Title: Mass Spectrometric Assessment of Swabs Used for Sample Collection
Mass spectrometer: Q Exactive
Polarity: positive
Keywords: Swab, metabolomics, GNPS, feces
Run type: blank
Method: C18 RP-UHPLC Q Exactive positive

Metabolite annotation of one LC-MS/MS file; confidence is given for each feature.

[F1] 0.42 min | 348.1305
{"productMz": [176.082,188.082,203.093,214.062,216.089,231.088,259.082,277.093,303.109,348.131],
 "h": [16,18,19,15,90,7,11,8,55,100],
 "ann": ["C9H10N3O+","C10H10N3O+","C10H11N4O+","C11H8N3O2+","C10H10N5O+","C11H11N4O2+","C12H11N4O3+ (C3H7NO2 lost)","C12H13N4O4+ (C3H5NO lost)","C14H15N4O4+ (CH3NO lost)","C15H18N5O5+ (precursor)"]}
Call: Kinetin Riboside, OCC1OC(n2cnc3c(NCc4ccco4)ncnc32)C(O)C1O or a close isomer (C15H17N5O5, [M+H]+). (p = 0.91).
Structure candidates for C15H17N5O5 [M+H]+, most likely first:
- Kinetin Riboside, OCC1OC(n2cnc3c(NCc4ccco4)ncnc32)C(O)C1O, p=0.48
- CC#Cc1nc(N)c2c(C(N)=O)cn(C3OC(CO)C(O)C3O)c2n1, p=0.06
- not listed, p=0.46

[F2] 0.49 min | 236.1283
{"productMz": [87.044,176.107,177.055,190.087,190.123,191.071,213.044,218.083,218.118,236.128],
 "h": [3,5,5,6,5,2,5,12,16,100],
 "ann": ["C4H7O2+","C11H14NO+ (C2H4O2 lost)","C10H9O3+ (C3H9N lost)","C11H12NO2+ (C2H6O lost)","C12H16NO+ (CH2O2 lost)","C11H11O3+ (C2H7N lost)","","","C13H16NO2+ (H2O lost)","C13H18NO3+ (precursor)"]}
Call: Composition C13H18NO3+; not identified further. (p = 0.99)

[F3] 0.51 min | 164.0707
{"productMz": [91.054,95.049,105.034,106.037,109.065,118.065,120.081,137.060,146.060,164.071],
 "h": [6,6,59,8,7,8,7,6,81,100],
 "ann": ["C7H7+ (C2H3NO2 lost)","C6H7O+ (C3H3NO lost)","C7H5O+ (C2H5NO lost)","","C7H9O+ (C2HNO lost)","C8H8N+ (CH2O2 lost)","C8H10N+ (CO2 lost)","C8H9O2+ (HCN lost)","C9H8NO+ (H2O lost)","C9H10NO2+ (precursor)"]}
Call: Composition C9H10NO2+; not identified further. (p = 1.00)

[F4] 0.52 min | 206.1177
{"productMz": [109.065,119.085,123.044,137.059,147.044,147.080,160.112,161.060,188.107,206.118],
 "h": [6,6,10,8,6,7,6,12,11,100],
 "ann": ["C7H9O+ (C5H7NO lost)","C9H11+ (C3H5NO2 lost)","C7H7O2+ (C5H9N lost)","C8H9O2+ (C4H7N lost)","C9H7O2+ (C3H9N lost)","C10H11O+ (C2H5NO lost)","C11H14N+ (CH2O2 lost)","C10H9O2+ (C2H7N lost)","C12H14NO+ (H2O lost)","C12H16NO2+ (precursor)"]}
Call: Composition C12H16NO2+; not identified further. (p = 0.94)

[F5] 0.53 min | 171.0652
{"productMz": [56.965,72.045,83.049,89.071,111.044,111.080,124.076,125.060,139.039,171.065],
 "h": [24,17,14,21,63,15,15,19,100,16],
 "ann": ["","","C5H7O+ (C3H4O3 lost)","","C6H7O2+ (C2H4O2 lost)","","","C7H9O2+ (CH2O2 lost)","C7H7O3+ (CH4O lost)","C8H11O4+ (precursor)"]}
Call: Likely formula C8H10O4 ([M+H]+, ion C8H11O4+). (p = 0.96)

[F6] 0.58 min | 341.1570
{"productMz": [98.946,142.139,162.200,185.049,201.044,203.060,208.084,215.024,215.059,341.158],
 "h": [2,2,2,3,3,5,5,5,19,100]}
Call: Unassigned.

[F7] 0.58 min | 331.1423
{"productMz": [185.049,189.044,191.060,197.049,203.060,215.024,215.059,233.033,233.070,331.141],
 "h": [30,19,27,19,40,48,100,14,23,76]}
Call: No annotation.

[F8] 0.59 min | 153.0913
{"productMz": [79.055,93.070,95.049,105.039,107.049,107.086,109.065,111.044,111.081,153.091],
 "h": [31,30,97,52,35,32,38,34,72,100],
 "ann": ["C6H7+ (C3H6O2 lost)","C7H9+ (C2H4O2 lost)","C6H7O+ (C3H6O lost)","","C7H7O+ (C2H6O lost)","C8H11+ (CH2O2 lost)","C7H9O+ (C2H4O lost)","C6H7O2+ (C3H6 lost)","C7H11O+ (C2H2O lost)","C9H13O2+ (precursor)"]}
Call: Composition C9H13O2+; not identified further. (p = 1.00)

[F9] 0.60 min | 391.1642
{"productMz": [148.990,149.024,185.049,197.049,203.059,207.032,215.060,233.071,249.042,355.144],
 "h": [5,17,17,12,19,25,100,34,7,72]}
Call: No confident match or formula.

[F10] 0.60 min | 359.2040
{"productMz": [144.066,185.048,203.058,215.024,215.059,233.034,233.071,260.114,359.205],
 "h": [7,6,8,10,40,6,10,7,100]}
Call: No annotation.

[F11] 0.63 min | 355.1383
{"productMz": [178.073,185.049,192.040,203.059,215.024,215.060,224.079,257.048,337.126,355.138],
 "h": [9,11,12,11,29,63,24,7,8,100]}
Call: No annotation.

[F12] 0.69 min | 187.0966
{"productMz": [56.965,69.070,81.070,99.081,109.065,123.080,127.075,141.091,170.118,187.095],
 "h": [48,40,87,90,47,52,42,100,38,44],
 "ann": ["","C5H9+","C6H9+","C6H11O+ (C3H4O3 lost)","C7H9O+ (C2H6O3 lost)","","C7H11O2+ (C2H4O2 lost)","C8H13O2+ (CH2O2 lost)","","C9H15O4+ (precursor)"]}
Call: Likely formula C9H14O4 ([M+H]+, ion C9H15O4+). (p = 0.95)

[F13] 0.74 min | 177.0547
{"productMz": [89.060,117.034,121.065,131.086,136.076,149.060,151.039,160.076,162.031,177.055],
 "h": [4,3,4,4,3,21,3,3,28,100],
 "ann": ["","C8H5O+ (C2H4O2 lost)","C8H9O+ (C2O2 lost)","","","C9H9O2+ (CO lost)","C8H7O3+ (C2H2 lost)","","C9H6O3+•","C10H9O3+ (precursor)"]}
Call: Composition C10H9O3+; not identified further. (p = 0.99)

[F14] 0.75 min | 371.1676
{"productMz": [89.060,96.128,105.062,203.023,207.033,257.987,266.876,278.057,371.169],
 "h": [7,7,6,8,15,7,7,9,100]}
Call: Not annotated.

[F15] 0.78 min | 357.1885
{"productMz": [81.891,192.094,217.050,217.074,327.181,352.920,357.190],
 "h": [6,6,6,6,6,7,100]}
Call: No confident match or formula.

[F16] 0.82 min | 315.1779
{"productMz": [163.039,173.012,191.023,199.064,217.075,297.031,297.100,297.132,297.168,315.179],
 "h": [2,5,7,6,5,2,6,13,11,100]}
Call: Unassigned.

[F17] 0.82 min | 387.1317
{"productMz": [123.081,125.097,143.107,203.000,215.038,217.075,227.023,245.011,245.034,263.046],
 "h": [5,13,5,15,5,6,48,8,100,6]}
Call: Unassigned.

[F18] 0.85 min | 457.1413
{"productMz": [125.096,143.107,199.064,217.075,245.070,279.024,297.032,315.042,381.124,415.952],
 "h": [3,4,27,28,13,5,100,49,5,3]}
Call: Unassigned.

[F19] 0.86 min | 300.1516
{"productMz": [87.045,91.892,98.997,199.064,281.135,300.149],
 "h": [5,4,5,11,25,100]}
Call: Not annotated.

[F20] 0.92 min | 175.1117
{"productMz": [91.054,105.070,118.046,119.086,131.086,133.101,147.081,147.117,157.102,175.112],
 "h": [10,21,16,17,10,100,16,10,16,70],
 "ann": ["C7H7+ (C5H8O lost)","C8H9+ (C4H6O lost)","","C9H11+ (C3H4O lost)","C10H11+ (C2H4O lost)","","C10H11O+ (C2H4 lost)","C11H15+ (CO lost)","C12H13+ (H2O lost)","C12H15O+ (precursor)"]}
Call: Composition C12H15O+; not identified further. (p = 1.00)

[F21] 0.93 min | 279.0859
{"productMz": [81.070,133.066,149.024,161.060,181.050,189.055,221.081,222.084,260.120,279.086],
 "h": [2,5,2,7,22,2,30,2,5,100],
 "ann": ["C6H9+","C9H9O+","C8H5O3+","C10H9O2+","C9H9O4+ (C5H6O2 lost)","C11H9O3+ (C3H6O3 lost)","C12H13O4+ (C2H2O2 lost)","","","C14H15O6+ (precursor)"]}
Call: Best formula C14H14O6 as [M+H]+; not identified further.

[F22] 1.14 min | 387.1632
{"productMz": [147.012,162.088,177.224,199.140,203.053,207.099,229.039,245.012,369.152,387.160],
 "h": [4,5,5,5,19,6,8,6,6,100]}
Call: No annotation.

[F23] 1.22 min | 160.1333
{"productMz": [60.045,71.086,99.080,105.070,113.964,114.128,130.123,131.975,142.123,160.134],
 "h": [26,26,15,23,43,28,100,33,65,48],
 "ann": ["C2H6NO+","C5H11+ (C3H7NO2 lost)","C6H11O+ (C2H7NO lost)","","","C7H16N+ (CH2O2 lost)","C7H16NO+ (CH2O lost)","","C8H16NO+ (H2O lost)","C8H18NO2+ (precursor)"]}
Call: Composition C8H18NO2+; not identified further. (p = 1.00)

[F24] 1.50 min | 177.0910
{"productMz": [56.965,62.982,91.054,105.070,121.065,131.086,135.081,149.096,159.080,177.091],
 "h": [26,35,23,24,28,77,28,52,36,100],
 "ann": ["","","C7H7+ (C4H6O2 lost)","C8H9+ (C3H4O2 lost)","C8H9O+ (C3H4O lost)","C10H11+ (CH2O2 lost)","","C10H13O+ (CO lost)","C11H11O+ (H2O lost)","C11H13O2+ (precursor)"]}
Call: Composition C11H13O2+; not identified further. (p = 1.00)

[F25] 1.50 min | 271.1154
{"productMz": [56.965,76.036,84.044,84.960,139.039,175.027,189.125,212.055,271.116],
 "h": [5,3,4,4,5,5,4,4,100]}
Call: No confident match or formula.

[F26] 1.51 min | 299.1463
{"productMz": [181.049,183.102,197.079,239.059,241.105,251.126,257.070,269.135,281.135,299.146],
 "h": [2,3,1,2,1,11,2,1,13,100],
 "ann": ["","C10H15O3+","C8H14NaO4+","","C10H18NaO5+ (C3H6O lost)","C12H20NaO4+ (CH4O2 lost)","","C12H22NaO5+ (CH2O lost)","C13H22NaO5+ (H2O lost)","C13H24NaO6+ (precursor)"]}
Call: Likely formula C13H24O6 ([M+Na]+, ion C13H24NaO6+). (p = 0.91)

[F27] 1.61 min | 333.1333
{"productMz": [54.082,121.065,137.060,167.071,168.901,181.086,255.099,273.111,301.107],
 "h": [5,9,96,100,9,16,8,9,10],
 "ann": ["","C8H9O+","C8H9O2+","C9H11O3+","","C10H13O3+","","","C17H17O5+ (CH4O lost)"]}
Call: Composition C18H21O6+; not identified further. (p = 1.00)

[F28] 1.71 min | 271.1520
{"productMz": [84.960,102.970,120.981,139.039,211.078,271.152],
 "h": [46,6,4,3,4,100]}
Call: Unknown.

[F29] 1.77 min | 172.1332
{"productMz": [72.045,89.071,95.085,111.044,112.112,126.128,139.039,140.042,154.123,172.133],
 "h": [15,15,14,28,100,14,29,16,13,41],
 "ann": ["C3H6NO+","","C7H11+ (C2H7NO2 lost)","","C7H14N+ (C2H4O2 lost)","C8H16N+ (CH2O2 lost)","","","C9H16NO+ (H2O lost)","C9H18NO2+ (precursor)"]}
Call: Composition C9H18NO2+; not identified further. (p = 0.97)

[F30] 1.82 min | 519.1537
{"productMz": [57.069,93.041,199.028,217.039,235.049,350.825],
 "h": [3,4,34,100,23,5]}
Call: Unknown.

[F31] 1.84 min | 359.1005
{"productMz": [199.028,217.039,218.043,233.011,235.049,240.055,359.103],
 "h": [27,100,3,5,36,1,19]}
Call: Not annotated.

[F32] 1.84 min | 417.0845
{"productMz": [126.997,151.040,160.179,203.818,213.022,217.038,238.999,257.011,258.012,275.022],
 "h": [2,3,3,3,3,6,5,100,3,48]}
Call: No annotation.

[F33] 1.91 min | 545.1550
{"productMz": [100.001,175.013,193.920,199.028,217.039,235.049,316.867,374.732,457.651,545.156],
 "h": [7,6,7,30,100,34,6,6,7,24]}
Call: No confident match or formula.

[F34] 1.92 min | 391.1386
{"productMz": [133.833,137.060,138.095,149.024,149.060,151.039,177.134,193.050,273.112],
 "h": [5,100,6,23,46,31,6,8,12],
 "ann": ["","C8H9O2+","","C8H5O3+","C9H9O2+","C8H7O3+","","C10H9O4+","C16H17O4+"]}
Call: Tentative composition C20H23O8+. (p = 0.83)

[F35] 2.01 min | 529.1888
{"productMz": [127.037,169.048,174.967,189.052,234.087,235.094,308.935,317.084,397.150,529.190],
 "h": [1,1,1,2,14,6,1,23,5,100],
 "ann": ["C4H8NaO3+","C6H10NaO4+","","C9H10NaO3+","C11H15NaO4+•","C11H16NaO4+","","C11H18NaO9+","","C22H34NaO13+ (precursor)"]}
Call: Likely formula C22H34O13 ([M+Na]+, ion C22H34NaO13+). Likely class: Organooxygen compounds. (p = 0.97)

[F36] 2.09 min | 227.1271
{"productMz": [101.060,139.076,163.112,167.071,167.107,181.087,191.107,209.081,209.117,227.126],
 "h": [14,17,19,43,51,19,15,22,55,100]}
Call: Unassigned.

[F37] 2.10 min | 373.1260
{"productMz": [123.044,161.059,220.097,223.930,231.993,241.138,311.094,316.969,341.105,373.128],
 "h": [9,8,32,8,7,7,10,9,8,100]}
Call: No annotation.

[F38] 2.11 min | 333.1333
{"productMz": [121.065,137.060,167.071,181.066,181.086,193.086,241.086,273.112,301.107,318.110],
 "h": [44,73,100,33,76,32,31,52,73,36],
 "ann": ["C8H9O+","C8H9O2+","C9H11O3+","C13H9O+","C10H13O3+","C11H13O3+","C15H13O3+ (C3H8O3 lost)","C16H17O4+ (C2H4O2 lost)","C17H17O5+ (CH4O lost)","C17H18O6+•"]}
Call: Composition C18H21O6+; not identified further. (p = 1.00)
